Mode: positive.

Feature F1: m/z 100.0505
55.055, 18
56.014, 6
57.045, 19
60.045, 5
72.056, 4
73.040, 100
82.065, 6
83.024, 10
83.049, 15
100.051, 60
Ion C3H6N3O+, likely [M+H]+ of C3H5N3O; structure open. Retention 8.8 min.
Structure candidates for C3H5N3O [M+H]+, most likely first: cyanomethylurea, N#CCNC(N)=O (0.13) | 5-amino-1H-imidazol-4-ol, Nc1[nH]cnc1O (0.07) | N=C1OC(=N)C1N (in silico) (0.06) | 4-amino-1,3-dihydroimidazol-2-one, Nc1c[nH]c(=O)[nH]1 (0.05) | 2,5-dihydro-1H-1,3,5-triazin-6-one, O=C1NC=NCN1 (0.05) | not listed (0.64)
Annotated peaks: 56.014: C2H2NO+ loss of CH4N2 | 57.045: C2H5N2+ loss of HNCO | 60.045: C2H6NO+ loss of CN2 | 73.040: C2H5N2O+ loss of HCN | 83.024: C3H3N2O+ loss of NH3 | 100.051: C3H6N3O+ precursor

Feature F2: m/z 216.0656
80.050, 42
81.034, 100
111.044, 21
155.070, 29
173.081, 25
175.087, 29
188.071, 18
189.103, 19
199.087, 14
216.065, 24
Composition C12H10NO3+; not identified further. This ion alone may not settle the call. Retention 9.8 min.
Annotated peaks: 80.050: C5H6N+ | 81.034: C5H5O+ | 111.044: C6H7O2+ | 188.071: C11H10NO2+ loss of CO | 216.065: C12H10NO3+ precursor

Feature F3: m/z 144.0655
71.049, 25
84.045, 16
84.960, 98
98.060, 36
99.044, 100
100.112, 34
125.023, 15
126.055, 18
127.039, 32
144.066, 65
Composition C6H10NO3+; not identified further. Retention 9.4 min.
Annotated peaks: 71.049: C4H7O+ loss of C2H3NO2 | 84.045: C4H6NO+ loss of C2H4O2 | 98.060: C5H8NO+ loss of CH2O2 | 99.044: C5H7O2+ loss of CH3NO | 126.055: C6H8NO2+ loss of H2O | 127.039: C6H7O3+ loss of NH3 | 144.066: C6H10NO3+ precursor

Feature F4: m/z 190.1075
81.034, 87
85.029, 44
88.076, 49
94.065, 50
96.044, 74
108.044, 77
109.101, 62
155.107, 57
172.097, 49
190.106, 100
Tentative composition C8H16NO4+. Retention 9.3 min.
Annotated peaks: 81.034: C5H5O+ | 85.029: C4H5O2+ | 88.076: C4H10NO+ | 94.065: C6H8N+ loss of C2H8O4 | 96.044: C5H6NO+ loss of C3H10O3 | 108.044: C6H6NO+ loss of C2H10O3 | 172.097: C8H14NO3+ loss of H2O | 190.106: C8H16NO4+ precursor

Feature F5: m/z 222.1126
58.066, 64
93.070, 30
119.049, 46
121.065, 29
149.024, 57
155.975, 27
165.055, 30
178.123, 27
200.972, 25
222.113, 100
Composition C12H16NO3+; not identified further. Retention 9.7 min.
Annotated peaks: 58.066: C3H8N+ | 93.070: C7H9+ | 119.049: C8H7O+ | 121.065: C8H9O+ | 149.024: C8H5O3+ loss of C4H11N | 165.055: C9H9O3+ loss of C3H7N | 178.123: C11H16NO+ loss of CO2 | 222.113: C12H16NO3+ precursor

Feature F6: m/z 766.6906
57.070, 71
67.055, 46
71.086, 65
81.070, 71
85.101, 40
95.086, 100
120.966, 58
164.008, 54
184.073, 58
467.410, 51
The ion is best explained as C47H92NO6+. Retention 8.2 min.
Annotated peaks: 57.070: C4H9+ | 67.055: C5H7+ | 71.086: C5H11+ | 81.070: C6H9+ | 85.101: C6H13+ | 95.086: C7H11+ | 184.073: C9H12O4+• | 467.410: C29H55O4+

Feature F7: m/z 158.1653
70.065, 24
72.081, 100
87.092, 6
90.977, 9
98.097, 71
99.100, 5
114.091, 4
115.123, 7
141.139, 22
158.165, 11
Ion C8H20N3+, likely [M+H]+ of C8H19N3; structure open. Likely class: Organonitrogen compounds. Retention 8.2 min.
Structure candidates for C8H19N3 [M+H]+, most likely first: 1,4,7-Triazacycloundecane, C1CCNCCNCCNC1 (0.50) | 1,4,8-triazacycloundecane, C1CNCCCNCCNC1 (0.05) | not listed (0.45)
Annotated peaks: 70.065: C4H8N+ loss of C4H12N2 | 72.081: C4H10N+ loss of C4H10N2 | 87.092: C4H11N2+ loss of C4H9N | 98.097: C6H12N+ loss of C2H8N2 | 115.123: C6H15N2+ loss of C2H5N | 141.139: C8H17N2+ loss of NH3 | 158.165: C8H20N3+ precursor

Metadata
Species: Homo sapiens
Acquired on: Q Exactive
Material: human milk
MassIVE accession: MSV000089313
